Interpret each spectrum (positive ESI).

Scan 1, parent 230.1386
41.0258 4
42.0323 8 C2H4N+
43.0432 8
43.0565 8
57.0695 12 C4H9+
82.0630 8
107.0592 42 C6H7N2+
107.0898 2
124.0870 48 C6H10N3+
142.0887 11
148.0869 13 C8H10N3+
149.0779 9
162.0486 3
172.0854 6 C10H10N3+
189.1118 11 C10H13N4+
197.0702 6
213.1158 6
230.1385 100 C12H16N5+ precursor
-> Composition C12H16N5+; not identified further. Class: Diazines.

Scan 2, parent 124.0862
42.0343 96 C2H4N+
67.0545 2
79.0558 4
83.0597 27 C4H7N2+
107.0609 9 C6H7N2+
124.0868 100 C6H10N3+ precursor
-> Composition C6H10N3+; not identified further.

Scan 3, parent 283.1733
45.0342 100 C2H5O+
72.0789 5
73.0385 7
89.0600 76 C4H9O2+
133.0867 7 C6H13O3+
135.0780 12
145.1018 5 C11H13+
177.0899 8
207.0997 4
214.9921 5
266.2425 5
-> Composition C12H27O7+; not identified further. Class: Organooxygen compounds. May be an in-source fragment.

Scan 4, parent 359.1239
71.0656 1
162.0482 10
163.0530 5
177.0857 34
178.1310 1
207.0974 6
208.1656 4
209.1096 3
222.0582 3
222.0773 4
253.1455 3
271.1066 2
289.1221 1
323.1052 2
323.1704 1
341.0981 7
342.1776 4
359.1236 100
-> Unassigned.

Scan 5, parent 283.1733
45.0341 100 C2H5O+
81.0690 4 C6H9+
89.0595 80 C4H9O2+
107.0827 3
111.0453 6 C6H7O2+
133.0856 21 C6H13O3+
177.0854 32
179.1036 3
224.1262 10
224.1773 3
236.0684 8
239.0354 7
-> Hexaethylene glycol, OCCOCCOCCOCCOCCOCCO; C12H26O7, [M+H]+. No standard was run. Class: Organooxygen compounds.
Structure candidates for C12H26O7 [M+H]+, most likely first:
- Hexaethylene glycol, OCCOCCOCCOCCOCCOCCO: 0.94
- none of these: 0.06

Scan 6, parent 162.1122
41.0392 5 C3H5+
43.0184 62 C2H3O+
45.0577 3
57.0338 17 C3H5O+
58.0654 3
59.0733 5
60.0812 100 C3H10N+
85.0286 73 C4H5O2+
102.0913 53 C5H12NO+
103.0390 100 C4H7O3+
162.1120 59 C7H16NO3+ precursor
-> Composition C7H16NO3+; not identified further.

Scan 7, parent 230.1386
42.0328 4 C2H4N+
43.0538 3 C3H7+
58.0647 15 C3H8N+
66.0328 10 C4H4N+
70.0633 2
82.0646 33 C5H8N+
107.0595 30 C6H7N2+
124.0862 51 C6H10N3+
124.1316 1
143.0906 8
148.0858 40 C8H10N3+
148.1331 1
162.0513 10
185.1051 7
189.1096 10
212.1111 6
212.2313 12
230.1384 100 C12H16N5+ precursor
-> Composition C12H16N5+; not identified further. Class: Diazines.

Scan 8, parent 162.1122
41.0393 3
43.0186 64 C2H3O+
57.0339 14 C3H5O+
58.0654 3
59.0734 3
60.0814 93 C3H10N+
85.0287 69 C4H5O2+
102.0915 44 C5H12NO+
103.0393 100 C4H7O3+
162.1122 51 C7H16NO3+ precursor
-> Composition C7H16NO3+; not identified further.

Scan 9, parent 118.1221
44.0503 53 C2H6N+
45.0345 19 C2H5O+
46.0656 11 C2H8N+
53.0382 2
55.0545 36
57.0577 6
58.0654 82 C3H8N+
59.0731 86
72.0811 100 C4H10N+
74.0963 15 C4H12N+
90.0907 4
100.1120 21 C6H14N+
118.1211 10 C6H16NO+ precursor
-> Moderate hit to N,N-Diethylethanolamine, CCN(CC)CCO; C6H15NO as [M+H]+. The formula is firmer than the structure.

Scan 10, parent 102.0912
41.0393 7 C3H5+
42.0334 5 C2H4N+
43.0182 6 C2H3O+
44.0499 7 C2H6N+
58.0655 89 C3H8N+
59.0734 100
73.0874 2
74.0961 3
84.0799 6 C5H10N+
102.0901 19 C5H12NO+ precursor
-> Composition C5H12NO+; not identified further. Co-elutes with scan 6, which gives this ion as a fragment: possibly formed in the source.

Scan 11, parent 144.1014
55.0179 11 C3H3O+
56.0478 7 C3H6N+
58.0653 100 C3H8N+
59.0157 3
59.0733 82
98.0778 13
144.1020 70 C7H14NO2+ precursor
-> Composition C7H14NO2+; not identified further.
Structure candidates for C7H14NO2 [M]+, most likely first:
- trimethyl-(2-oxooxolan-3-yl)azanium, C[N+](C)(C)C1CCOC1=O: 0.15
- 4-(trimethylammonio)but-2-enoate, C[N+](C)(C)CC=CC(=O)O: 0.07
- none of these: 0.78

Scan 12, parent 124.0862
42.0343 100 C2H4N+
66.0326 7 C4H4N+
83.0609 85 C4H7N2+
96.0448 4
107.0595 24 C6H7N2+
124.0874 100 C6H10N3+ precursor
-> Composition C6H10N3+; not identified further.

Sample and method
Species: Homo sapiens
Instrument: 6545 Q-TOF LC/MS
Project: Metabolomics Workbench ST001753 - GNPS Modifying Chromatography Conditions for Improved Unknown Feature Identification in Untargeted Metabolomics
